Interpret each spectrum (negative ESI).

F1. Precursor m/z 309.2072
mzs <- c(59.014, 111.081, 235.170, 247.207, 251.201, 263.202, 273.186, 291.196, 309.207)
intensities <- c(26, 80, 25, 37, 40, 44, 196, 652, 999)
Ion formula C18H29O4-; adduct and structure open. Estimated probability 1.00. CE 27.5.
Peak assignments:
- 111.081 = C7H11O-
- 247.207 = C17H27O- (CH2O3 lost)
- 263.202 = C17H27O2- (CH2O2 lost)
- 273.186 = C18H25O2- (2 H2O lost)
- 291.196 = C18H27O3- (H2O lost)
- 309.207 = precursor

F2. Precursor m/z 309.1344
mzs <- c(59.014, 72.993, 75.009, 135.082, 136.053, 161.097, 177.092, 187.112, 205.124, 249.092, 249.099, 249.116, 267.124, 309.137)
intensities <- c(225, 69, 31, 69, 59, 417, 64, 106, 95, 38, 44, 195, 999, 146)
Ion formula C16H21O6-; adduct and structure open. Estimated probability 1.00. CE 27.5.
Peak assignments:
- 59.014 = C2H3O2-
- 72.993 = C2HO3-
- 135.082 = C9H11O-
- 161.097 = C11H13O-
- 177.092 = C11H13O2-
- 187.112 = C13H15O-
- 205.124 = C13H17O2-
- 267.124 = C14H19O5- (C2H2O lost)
- 309.137 = precursor

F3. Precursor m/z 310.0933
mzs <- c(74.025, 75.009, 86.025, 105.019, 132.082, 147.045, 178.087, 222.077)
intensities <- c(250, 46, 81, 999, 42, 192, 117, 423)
Ion formula C14H16NO7-; adduct and structure open. Estimated probability 0.90. CE 27.5.
Peak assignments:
- 74.025 = C2H4NO2-
- 75.009 = C2H3O3-
- 86.025 = C3H4NO2-
- 105.019 = C3H5O4-
- 132.082 = C9H10N-
- 147.045 = C9H7O2-
- 178.087 = C10H12NO2-
- 222.077 = C11H12NO4- (C3H4O3 lost)

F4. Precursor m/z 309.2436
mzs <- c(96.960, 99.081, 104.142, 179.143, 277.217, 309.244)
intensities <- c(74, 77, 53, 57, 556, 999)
Likely formula C19H34O3 ([M-H]-, ion C19H33O3-). Estimated probability 0.92. CE 27.5.
Peak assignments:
- 99.081 = C6H11O-
- 277.217 = C18H29O2- (CH4O lost)
- 309.244 = precursor

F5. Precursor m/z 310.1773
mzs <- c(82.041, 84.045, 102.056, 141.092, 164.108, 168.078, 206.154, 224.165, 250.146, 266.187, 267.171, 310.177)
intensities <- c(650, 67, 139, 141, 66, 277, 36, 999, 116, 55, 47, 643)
Likely formula C15H25N3O4 ([M-H]-, ion C15H24N3O4-). Estimated probability 0.72. CE 27.5.
Peak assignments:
- 82.041 = C3H4N3-
- 102.056 = C4H8NO2-
- 141.092 = C8H13O2-
- 164.108 = C10H14NO-
- 168.078 = C7H10N3O2-
- 224.165 = C13H22NO2- (C2H2N2O2 lost)
- 250.146 = C14H20NO3- (CH4N2O lost)
- 310.177 = precursor

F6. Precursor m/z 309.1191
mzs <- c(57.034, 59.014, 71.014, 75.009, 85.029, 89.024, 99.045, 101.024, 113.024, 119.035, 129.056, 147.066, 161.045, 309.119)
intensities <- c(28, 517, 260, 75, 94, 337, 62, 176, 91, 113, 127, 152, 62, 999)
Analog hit: Trehalose | OCC1OC(OC2OC(CO)C(O)C(O)C2O)C(O)C(O)C1O | [M-H]- | delta -31.9898 | -O2. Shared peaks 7, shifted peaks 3. So [M-H]- of C12H22O9. Likely change: two oxygens fewer. The scaffold is a hypothesis. CE 27.5.
Peak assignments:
- 57.034 = C3H5O-
- 59.014 = C2H3O2-
- 71.014 = C3H3O2-
- 85.029 = C4H5O2-
- 89.024 = C3H5O3-
- 99.045 = C5H7O2-
- 101.024 = C4H5O3-
- 113.024 = C5H5O3-
- 119.035 = C4H7O4-
- 129.056 = C6H9O3-
- 147.066 = C6H11O4-
- 161.045 = C6H9O5-
- 309.119 = precursor

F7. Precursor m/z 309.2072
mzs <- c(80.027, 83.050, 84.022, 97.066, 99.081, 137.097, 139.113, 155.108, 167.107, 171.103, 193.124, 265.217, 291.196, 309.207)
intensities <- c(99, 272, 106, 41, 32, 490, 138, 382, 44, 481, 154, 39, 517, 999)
Ion formula C18H29O4-; adduct and structure open. Estimated probability 1.00. CE 27.5.
Peak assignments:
- 80.027 = C5H4O-•
- 83.050 = C5H7O-
- 97.066 = C6H9O-
- 99.081 = C6H11O-
- 137.097 = C9H13O-
- 139.113 = C9H15O-
- 155.108 = C9H15O2-
- 167.107 = C10H15O2-
- 171.103 = C9H15O3-
- 193.124 = C12H17O2-
- 265.217 = C17H29O2- (CO2 lost)
- 291.196 = C18H27O3- (H2O lost)
- 309.207 = precursor

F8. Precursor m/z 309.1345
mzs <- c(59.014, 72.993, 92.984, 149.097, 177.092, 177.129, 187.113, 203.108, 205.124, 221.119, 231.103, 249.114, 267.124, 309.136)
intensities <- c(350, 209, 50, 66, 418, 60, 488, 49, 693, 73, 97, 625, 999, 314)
Ion formula C16H21O6-; adduct and structure open. Estimated probability 1.00. CE 27.5.
Peak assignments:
- 59.014 = C2H3O2-
- 72.993 = C2HO3-
- 92.984 = CHO5-
- 149.097 = C10H13O-
- 177.092 = C11H13O2-
- 177.129 = C12H17O-
- 187.113 = C13H15O-
- 203.108 = C13H15O2-
- 205.124 = C13H17O2-
- 221.119 = C13H17O3- (C3H4O3 lost)
- 231.103 = C14H15O3- (C2H6O3 lost)
- 249.114 = C14H17O4- (C2H4O2 lost)
- 267.124 = C14H19O5- (C2H2O lost)
- 309.136 = precursor

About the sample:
Organism listed for the study: Selaginella moellendorffii
Instrument: Q Exactive
Study: Reference metabolome of Selaginella moellendorffii, several tissues, redundant spectra removed
